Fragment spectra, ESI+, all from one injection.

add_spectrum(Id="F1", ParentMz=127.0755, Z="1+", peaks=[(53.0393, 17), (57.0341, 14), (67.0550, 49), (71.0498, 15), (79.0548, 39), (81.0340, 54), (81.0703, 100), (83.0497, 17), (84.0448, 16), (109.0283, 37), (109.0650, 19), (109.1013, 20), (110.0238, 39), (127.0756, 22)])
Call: Ion formula C7H11O2+; adduct and structure open. (p = 1.00). Retention 10 s.

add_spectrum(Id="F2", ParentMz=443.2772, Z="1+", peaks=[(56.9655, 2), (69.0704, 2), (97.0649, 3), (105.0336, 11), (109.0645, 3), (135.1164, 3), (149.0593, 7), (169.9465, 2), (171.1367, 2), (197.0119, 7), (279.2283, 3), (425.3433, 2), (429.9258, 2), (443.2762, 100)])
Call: Likely formula C25H40O5 ([M+Na]+, ion C25H40NaO5+). Another ion of the same compound would help confirm this. (p = 0.92). Retention 361 s.

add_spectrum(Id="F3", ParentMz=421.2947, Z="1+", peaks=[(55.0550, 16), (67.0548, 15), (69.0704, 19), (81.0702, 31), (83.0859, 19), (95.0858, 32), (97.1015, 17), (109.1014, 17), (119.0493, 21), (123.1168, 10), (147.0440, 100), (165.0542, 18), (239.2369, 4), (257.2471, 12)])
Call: Ion formula C25H41O5+; adduct and structure open. (p = 1.00). Retention 361 s.

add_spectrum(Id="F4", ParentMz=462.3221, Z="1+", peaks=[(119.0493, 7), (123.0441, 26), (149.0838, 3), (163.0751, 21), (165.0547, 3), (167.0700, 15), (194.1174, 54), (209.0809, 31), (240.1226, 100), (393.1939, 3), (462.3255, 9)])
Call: Main product ions: 240.1226 C12H18NO4+, 209.0809 C11H13O4+, 194.1174 C11H16NO2+. Ion formula C27H44NO5+; adduct and structure open. (p = 0.98). Retention 426 s.

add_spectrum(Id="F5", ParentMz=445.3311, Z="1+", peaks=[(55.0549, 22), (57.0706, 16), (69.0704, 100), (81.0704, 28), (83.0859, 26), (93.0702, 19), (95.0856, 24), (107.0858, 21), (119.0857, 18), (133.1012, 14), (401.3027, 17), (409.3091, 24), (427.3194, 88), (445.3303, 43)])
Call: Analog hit: Deoxycholic acid | CC(CCC(=O)O)C1CCC2C3CCC4CC(O)CCC4(C)C3CC(O)C12C | [M+H-H2O]+ | delta +70.0419 | +C4H6O. 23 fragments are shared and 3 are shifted. Ion formula C28H45O4+. The link is tentative. Retention 484 s.

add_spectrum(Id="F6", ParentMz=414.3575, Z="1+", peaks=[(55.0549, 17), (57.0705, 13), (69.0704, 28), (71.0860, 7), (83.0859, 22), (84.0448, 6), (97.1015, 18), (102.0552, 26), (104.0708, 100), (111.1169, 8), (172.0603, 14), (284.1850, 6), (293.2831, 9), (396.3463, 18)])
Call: Main product ions: 104.0708 C4H10NO2+, 102.0552 C4H8NO2+, 83.0859 C6H11+, 69.0704 C5H9+. Ion formula C24H48NO4+; adduct and structure open. Class: Carboxylic acids and derivatives. (p = 1.00). Retention 485 s.

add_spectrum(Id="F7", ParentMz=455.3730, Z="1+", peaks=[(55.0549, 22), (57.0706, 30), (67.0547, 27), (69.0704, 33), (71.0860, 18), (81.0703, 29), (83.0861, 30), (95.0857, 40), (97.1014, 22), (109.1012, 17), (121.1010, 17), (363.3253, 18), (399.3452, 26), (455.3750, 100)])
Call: Fragment formulas: 95.0857 C7H11+, 83.0861 C6H11+, 69.0704 C5H9+, 57.0706 C4H9+. Formula only (level 4): C27H50O5, [M+H]+. Retention 492 s.

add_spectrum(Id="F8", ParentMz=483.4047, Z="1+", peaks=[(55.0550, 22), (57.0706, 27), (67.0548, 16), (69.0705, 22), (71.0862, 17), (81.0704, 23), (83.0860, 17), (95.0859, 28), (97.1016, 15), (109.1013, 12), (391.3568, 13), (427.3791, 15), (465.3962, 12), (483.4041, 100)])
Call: Formula only (level 4): C29H54O5, [M+H]+. Retention 526 s.

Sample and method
Mass spectrometer: Q Exactive Plus
Preparation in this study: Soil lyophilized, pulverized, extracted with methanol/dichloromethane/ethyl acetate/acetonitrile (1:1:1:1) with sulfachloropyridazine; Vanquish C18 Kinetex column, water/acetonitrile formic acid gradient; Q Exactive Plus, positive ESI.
Setting: city: Spring
Material: backyard soil
Method: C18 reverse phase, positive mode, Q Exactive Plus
State: TX
Extract: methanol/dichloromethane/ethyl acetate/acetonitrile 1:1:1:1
Dataset: Universtiy of Oklahoma USA soils 2019
Keywords: soil, citizen science
MassIVE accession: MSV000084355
